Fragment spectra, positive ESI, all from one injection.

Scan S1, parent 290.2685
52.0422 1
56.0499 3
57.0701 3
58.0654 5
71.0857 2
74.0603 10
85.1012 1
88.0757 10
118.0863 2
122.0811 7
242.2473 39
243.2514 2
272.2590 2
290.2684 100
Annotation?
Ion C16H36NO3+, likely [M+H]+ of C16H35NO3; structure open. Likely class: Organonitrogen compounds. Observed at 5.1 min.
Ranked candidates for C16H35NO3 [M+H]+: 0.49 N,N-bis(2-hydroxyethyl)dodecan-1-amine oxide, CCCCCCCCCCCC[N+]([O-])(CCO)CCO; 0.51 none of these
Peaks: 56.0499 C3H6N+; 57.0701 C4H9+; 58.0654 C3H8N+; 71.0857 C5H11+; 74.0603 C3H8NO+; 88.0757 C4H10NO+; 118.0863 C5H12NO2+; 122.0811 C4H12NO3+; 242.2473 C15H32NO+; 290.2684 precursor

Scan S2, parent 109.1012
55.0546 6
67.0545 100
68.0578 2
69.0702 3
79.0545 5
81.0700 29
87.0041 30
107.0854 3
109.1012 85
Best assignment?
Composition C8H13+; not identified further. Observed at 3.2 min.
Peaks: 55.0546 C4H7+; 67.0545 C5H7+; 79.0545 C6H7+; 81.0700 C6H9+; 109.1012 precursor

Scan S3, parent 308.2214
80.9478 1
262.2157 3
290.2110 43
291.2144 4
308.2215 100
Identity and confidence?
Ion C18H30NO3+, likely [M+H]+ of C18H29NO3; structure open. Observed at 3.9 min.
Ranked candidates for C18H29NO3 [M+H]+: 0.06 1-hydroxy-12-(5-hydroxy-6-methylpyridin-2-yl)dodecan-6-one, Cc1nc(CCCCCCC(=O)CCCCCO)ccc1O; 0.04 12-(4-hydroxyanilino)dodecanoic acid, O=C(O)CCCCCCCCCCCNc1ccc(O)cc1; 0.03 O=C(O)CC1(CN2CC3(CCCCC3)CC2=O)CCCCC1; 0.87 none of these
Peaks: 262.2157 C17H28NO+; 290.2110 C18H28NO2+; 308.2215 precursor

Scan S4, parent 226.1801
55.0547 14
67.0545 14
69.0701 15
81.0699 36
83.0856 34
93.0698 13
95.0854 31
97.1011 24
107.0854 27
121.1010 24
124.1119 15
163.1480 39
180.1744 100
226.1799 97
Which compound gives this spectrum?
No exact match. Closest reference: FA 13:1;O2 ([M+H-H2O]+ 227.1642), shifted by -0.9840 (+HN -O). (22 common, 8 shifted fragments) Ion formula C13H24NO2+. Probably O replaced by NH (such as acid to amide); the site is not known. The link is tentative. Observed at 4.3 min.
Peaks: 55.0547 C4H7+; 67.0545 C5H7+; 69.0701 C5H9+; 81.0699 C6H9+; 83.0856 C6H11+; 93.0698 C7H9+; 95.0854 C7H11+; 97.1011 C7H13+; 107.0854 C8H11+; 121.1010 C9H13+; 124.1119 C8H14N+; 163.1480 C12H19+; 180.1744 C12H22N+; 226.1799 precursor

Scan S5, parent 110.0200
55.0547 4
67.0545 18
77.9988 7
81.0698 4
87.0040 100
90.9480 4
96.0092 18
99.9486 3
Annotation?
No annotation. Observed at 3.1 min.

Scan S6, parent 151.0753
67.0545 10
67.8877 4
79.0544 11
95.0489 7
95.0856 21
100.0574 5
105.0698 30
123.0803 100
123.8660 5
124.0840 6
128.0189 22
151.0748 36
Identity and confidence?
Composition C9H11O2+; not identified further. Observed at 3.0 min.
Peaks: 67.0545 C5H7+; 79.0544 C6H7+; 95.0489 C6H7O+; 95.0856 C7H11+; 105.0698 C8H9+; 123.0803 C8H11O+; 151.0748 precursor

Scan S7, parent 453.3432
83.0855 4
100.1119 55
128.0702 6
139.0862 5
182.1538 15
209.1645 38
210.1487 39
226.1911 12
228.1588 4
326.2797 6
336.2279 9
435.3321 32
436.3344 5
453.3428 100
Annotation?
Composition C24H45N4O4+; not identified further. Likely class: Lactams. Observed at 3.0 min.
Peaks: 83.0855 C6H11+; 100.1119 C6H14N+; 128.0702 C6H10NO2+; 139.0862 C7H11N2O+; 182.1538 C11H20NO+; 209.1645 C12H21N2O+; 210.1487 C12H20NO2+; 226.1911 C12H24N3O+; 228.1588 C12H22NO3+; 326.2797 C18H36N3O2+; 336.2279 C18H30N3O3+; 435.3321 C24H43N4O3+; 453.3428 precursor

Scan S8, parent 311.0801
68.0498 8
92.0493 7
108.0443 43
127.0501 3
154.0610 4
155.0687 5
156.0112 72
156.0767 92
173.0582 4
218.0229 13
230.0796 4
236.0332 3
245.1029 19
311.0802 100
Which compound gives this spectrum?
[M+H]+, C12H14N4O4S, N(c1cc(OC)nc(OC)n1)S(=O)(=O)c1ccc(N)cc1, Sulfadimethoxine [level 2] The spectrum does not separate it from Sulfadoxine (COc1ncnc(NS(=O)(=O)c2ccc(N)cc2)c1OC). Belongs to Benzenoids / Benzene and substituted derivatives. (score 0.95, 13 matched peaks). Observed at 3.6 min.
Peaks: 92.0493 C6H6N+; 108.0443 C6H6NO+; 127.0501 C5H7N2O2+; 154.0610 C6H8N3O2+; 156.0112 C6H6NO2S+; 156.0767 C6H10N3O2+; 218.0229 C6H8N3O4S+; 245.1029 C12H13N4O2+; 311.0802 precursor

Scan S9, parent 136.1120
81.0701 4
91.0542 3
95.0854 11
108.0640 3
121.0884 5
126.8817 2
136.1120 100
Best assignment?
Composition C9H14N+; not identified further. Observed at 4.9 min.
Peaks: 81.0701 C6H9+; 91.0542 C7H7+; 95.0854 C7H11+; 121.0884 C8H11N+•; 136.1120 precursor

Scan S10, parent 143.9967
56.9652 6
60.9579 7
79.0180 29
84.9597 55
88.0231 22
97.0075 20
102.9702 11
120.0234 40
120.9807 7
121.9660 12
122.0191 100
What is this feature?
No annotation. Observed at 4.3 min.

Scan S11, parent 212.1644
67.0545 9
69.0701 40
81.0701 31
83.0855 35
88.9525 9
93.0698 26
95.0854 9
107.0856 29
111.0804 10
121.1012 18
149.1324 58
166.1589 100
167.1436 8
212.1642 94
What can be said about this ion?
Composition C12H22NO2+; not identified further. Observed at 3.9 min.
Peaks: 67.0545 C5H7+; 69.0701 C5H9+; 81.0701 C6H9+; 83.0855 C6H11+; 93.0698 C7H9+; 95.0854 C7H11+; 107.0856 C8H11+; 111.0804 C7H11O+; 121.1012 C9H13+; 149.1324 C11H17+; 166.1589 C11H20N+; 167.1436 C11H19O+; 212.1642 precursor

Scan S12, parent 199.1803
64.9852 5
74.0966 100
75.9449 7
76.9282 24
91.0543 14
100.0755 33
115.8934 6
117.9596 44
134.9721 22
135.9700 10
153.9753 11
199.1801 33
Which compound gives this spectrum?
Ion C11H23N2O+, likely [M+H]+ of C11H22N2O; structure open. Observed at 5.7 min.
Ranked candidates for C11H22N2O [M+H]+: 0.38 3-cyclohexyl-1,1-diethylurea, CCN(CC)C(=O)NC1CCCCC1; 0.62 none of these
Peaks: 74.0966 C4H12N+; 91.0543 C7H7+; 100.0755 C5H10NO+; 199.1801 precursor

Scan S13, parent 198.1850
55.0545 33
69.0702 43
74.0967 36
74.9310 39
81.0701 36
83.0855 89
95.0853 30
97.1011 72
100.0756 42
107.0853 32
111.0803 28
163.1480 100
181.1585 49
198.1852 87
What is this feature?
Composition C12H24NO+; not identified further. Observed at 4.3 min.
Peaks: 55.0545 C4H7+; 69.0702 C5H9+; 74.0967 C4H12N+; 81.0701 C6H9+; 83.0855 C6H11+; 95.0853 C7H11+; 97.1011 C7H13+; 100.0756 C5H10NO+; 107.0853 C8H11+; 111.0803 C7H11O+; 163.1480 C12H19+; 181.1585 C12H21O+; 198.1852 precursor

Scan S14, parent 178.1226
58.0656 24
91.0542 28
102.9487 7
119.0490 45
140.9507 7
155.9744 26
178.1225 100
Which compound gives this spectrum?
Composition C11H16NO+; not identified further. Observed at 4.4 min.
Ranked candidates for C11H16NO [M]+: 0.23 trimethyl(phenacyl)azanium, C[N+](C)(C)CC(=O)c1ccccc1; 0.18 (3-formylphenyl)methyl-trimethylazanium, C[N+](C)(C)Cc1cccc(C=O)c1; 0.17 (2-formylphenyl)methyl-trimethylazanium, C[N+](C)(C)Cc1ccccc1C=O; 0.04 (4-formylphenyl)methyl-trimethylazanium, C[N+](C)(C)Cc1ccc(C=O)cc1; 0.38 none of these
Peaks: 58.0656 C3H8N+; 91.0542 C7H7+; 119.0490 C8H7O+; 178.1225 precursor

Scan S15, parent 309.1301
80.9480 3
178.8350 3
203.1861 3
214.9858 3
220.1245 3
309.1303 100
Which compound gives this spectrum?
Unknown. Observed at 3.1 min.

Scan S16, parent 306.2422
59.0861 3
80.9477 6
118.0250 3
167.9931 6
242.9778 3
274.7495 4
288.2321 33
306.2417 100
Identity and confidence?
Composition C19H32NO2+; not identified further. Observed at 4.5 min.
Peaks: 59.0861 C4H11+; 288.2321 C19H30NO+; 306.2417 precursor

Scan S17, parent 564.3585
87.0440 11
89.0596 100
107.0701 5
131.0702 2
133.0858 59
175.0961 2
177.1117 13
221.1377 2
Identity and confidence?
Level 3: C24H50O13 | [M+NH4]+ | dodecaethylene glycol or isomer | OCCOCCOCCOCCOCCOCCOCCOCCOCCOCCOCCOCCO. Class: Organic oxygen compounds / Organooxygen compounds. Observed at 2.9 min.
Peaks: 87.0440 C4H7O2+; 89.0596 C4H9O2+; 131.0702 C6H11O3+; 133.0858 C6H13O3+; 175.0961 C8H15O4+; 177.1117 C8H17O4+; 221.1377 C10H21O5+

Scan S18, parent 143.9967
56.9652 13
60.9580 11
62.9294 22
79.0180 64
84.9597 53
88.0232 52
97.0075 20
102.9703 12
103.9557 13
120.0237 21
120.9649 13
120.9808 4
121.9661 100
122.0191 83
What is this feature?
Unknown. Observed at 5.8 min.

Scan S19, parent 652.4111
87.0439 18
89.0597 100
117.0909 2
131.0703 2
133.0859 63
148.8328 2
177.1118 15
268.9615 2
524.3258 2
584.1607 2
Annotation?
Tentative: HO-PEG14-OH (C28H58O15, [M+NH4]+), OCCOCCOCCOCCOCCOCCOCCOCCOCCOCCOCCOCCOCCOCCO, or a close isomer. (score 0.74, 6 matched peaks). Observed at 3.1 min.
Peaks: 87.0439 C4H7O2+; 89.0597 C4H9O2+; 117.0909 C6H13O2+; 131.0703 C6H11O3+; 133.0859 C6H13O3+; 177.1118 C8H17O4+

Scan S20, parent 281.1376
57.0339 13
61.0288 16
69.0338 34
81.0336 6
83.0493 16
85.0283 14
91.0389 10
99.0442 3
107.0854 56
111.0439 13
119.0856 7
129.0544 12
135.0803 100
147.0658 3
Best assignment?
Composition C15H21O5+; not identified further. Observed at 5.6 min.
Ranked candidates for C15H22O6 [M+H-H2O]+: 0.27 Cc1ccc(C2OC(CO)C(O)C(C(O)CO)O2)cc1C; 0.09 Cc1ccc(C2OCC(O)C(C(O)C(O)CO)O2)cc1C; 0.07 Cc1ccc(C2OCC(O)C(C(O)C(O)CO)O2)c(C)c1; 0.57 none of these
Peaks: 57.0339 C3H5O+; 61.0288 C2H5O2+; 69.0338 C4H5O+; 81.0336 C5H5O+; 83.0493 C5H7O+; 85.0283 C4H5O2+; 91.0389 C3H7O3+; 107.0854 C8H11+; 111.0439 C6H7O2+; 119.0856 C9H11+; 129.0544 C6H9O3+; 135.0803 C9H11O+

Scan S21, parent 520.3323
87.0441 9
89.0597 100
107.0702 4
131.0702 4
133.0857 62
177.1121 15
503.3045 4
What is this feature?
undecaethylene glycol, C22H46O12, [M+NH4]+, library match (level 2). SMILES OCCOCCOCCOCCOCCOCCOCCOCCOCCOCCOCCO. Observed at 2.9 min.
Peaks: 87.0441 C4H7O2+; 89.0597 C4H9O2+; 131.0702 C6H11O3+; 133.0857 C6H13O3+; 177.1121 C8H17O4+; 503.3045 C22H47O12+

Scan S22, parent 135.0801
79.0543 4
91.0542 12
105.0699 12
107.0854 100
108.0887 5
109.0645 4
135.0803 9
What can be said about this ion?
Composition C9H11O+; not identified further. Likely class: Benzene and substituted derivatives. Observed at 5.5 min.
Peaks: 79.0543 C6H7+; 91.0542 C7H7+; 105.0699 C8H9+; 107.0854 C8H11+; 109.0645 C7H9O+; 135.0803 precursor

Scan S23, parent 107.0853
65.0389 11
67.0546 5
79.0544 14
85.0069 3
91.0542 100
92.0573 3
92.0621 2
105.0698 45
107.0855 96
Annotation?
Composition C8H11+; not identified further. Observed at 5.6 min.
Peaks: 65.0389 C5H5+; 67.0546 C5H7+; 79.0544 C6H7+; 91.0542 C7H7+; 107.0855 precursor

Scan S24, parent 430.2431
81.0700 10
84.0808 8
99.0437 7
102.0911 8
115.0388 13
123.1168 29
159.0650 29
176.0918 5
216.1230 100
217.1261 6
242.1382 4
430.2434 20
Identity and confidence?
Composition C21H36NO8+; not identified further. Likely class: Carboxylic acids and derivatives. Observed at 3.1 min.
Peaks: 81.0700 C6H9+; 84.0808 C5H10N+; 99.0437 C5H7O2+; 102.0911 C5H12NO+; 115.0388 C5H7O3+; 123.1168 C9H15+; 159.0650 C7H11O4+; 176.0918 C7H14NO4+; 216.1230 C10H18NO4+; 430.2434 precursor

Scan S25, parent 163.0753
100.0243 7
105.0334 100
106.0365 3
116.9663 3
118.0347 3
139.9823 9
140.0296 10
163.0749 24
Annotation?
Composition C10H11O2+; not identified further. Observed at 4.2 min.
Ranked candidates: 0.05 3-hydroxypropyl benzoate, O=C(OCCCO)c1ccccc1 as [M+H-H2O]+; 0.05 Benzoylacetone, CC(=O)CC(=O)c1ccccc1 as [M+H]+; 0.04 Allyl benzoate, C=CCOC(=O)c1ccccc1 as [M+H]+; 0.86 none of these
Peaks: 105.0334 C7H5O+; 163.0749 precursor

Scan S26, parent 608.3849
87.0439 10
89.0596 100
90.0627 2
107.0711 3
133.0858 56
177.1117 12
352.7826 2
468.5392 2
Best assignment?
C26H54O14, seen as [M+NH4]+; assigned to HO-PEG13-OH, OCCOCCOCCOCCOCCOCCOCCOCCOCCOCCOCCOCCOCCO. Observed at 3.0 min.
Ranked candidates for C26H54O14 [M+NH4]+: 0.97 HO-PEG13-OH, OCCOCCOCCOCCOCCOCCOCCOCCOCCOCCOCCOCCOCCO; 0.03 none of these
Peaks: 87.0439 C4H7O2+; 89.0596 C4H9O2+; 133.0858 C6H13O3+; 177.1117 C8H17O4+

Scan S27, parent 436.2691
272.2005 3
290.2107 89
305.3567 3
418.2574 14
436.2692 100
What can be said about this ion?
Composition C24H38NO6+; not identified further. Observed at 4.0 min.
Peaks: 290.2107 C18H28NO2+; 418.2574 C24H36NO5+; 436.2692 precursor

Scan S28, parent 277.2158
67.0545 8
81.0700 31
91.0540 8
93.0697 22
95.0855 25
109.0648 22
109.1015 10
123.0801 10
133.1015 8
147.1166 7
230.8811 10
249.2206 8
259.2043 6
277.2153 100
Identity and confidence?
Composition C18H29O2+; not identified further. Likely class: Steroids and steroid derivatives. Observed at 5.9 min.
Peaks: 67.0545 C5H7+; 81.0700 C6H9+; 91.0540 C7H7+; 93.0697 C7H9+; 95.0855 C7H11+; 109.0648 C7H9O+; 109.1015 C8H13+; 123.0801 C8H11O+; 133.1015 C10H13+; 147.1166 C11H15+; 249.2206 C17H29O+; 277.2153 precursor

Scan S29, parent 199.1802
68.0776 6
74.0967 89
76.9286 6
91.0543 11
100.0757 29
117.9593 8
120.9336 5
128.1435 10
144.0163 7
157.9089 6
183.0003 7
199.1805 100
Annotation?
Ion C11H23N2O+, likely [M+H]+ of C11H22N2O; structure open. Likely class: Organic carbonic acids and derivatives. Observed at 3.7 min.
Ranked candidates for C11H22N2O [M+H]+: 0.14 3-cyclohexyl-1,1-diethylurea, CCN(CC)C(=O)NC1CCCCC1; 0.86 none of these
Peaks: 74.0967 C4H12N+; 91.0543 C7H7+; 100.0757 C5H10NO+; 128.1435 C8H18N+; 199.1805 precursor

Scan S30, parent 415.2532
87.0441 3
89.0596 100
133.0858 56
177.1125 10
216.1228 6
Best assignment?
C18H38O10, seen as [M+H]+; assigned to Nonaethylene glycol, OCCOCCOCCOCCOCCOCCOCCOCCOCCO. Likely class: Organooxygen compounds. Observed at 2.6 min.
Ranked candidates for C18H38O10 [M+H]+: 0.92 Nonaethylene glycol, OCCOCCOCCOCCOCCOCCOCCOCCOCCO; 0.08 none of these
Peaks: 89.0596 C4H9O2+; 133.0858 C6H13O3+; 177.1125 C8H17O4+

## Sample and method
Acquired on: Q Exactive
Run type: blank
Method: C18 positive mode Q Exactive
Study: ONR Primary - Human-Plasma
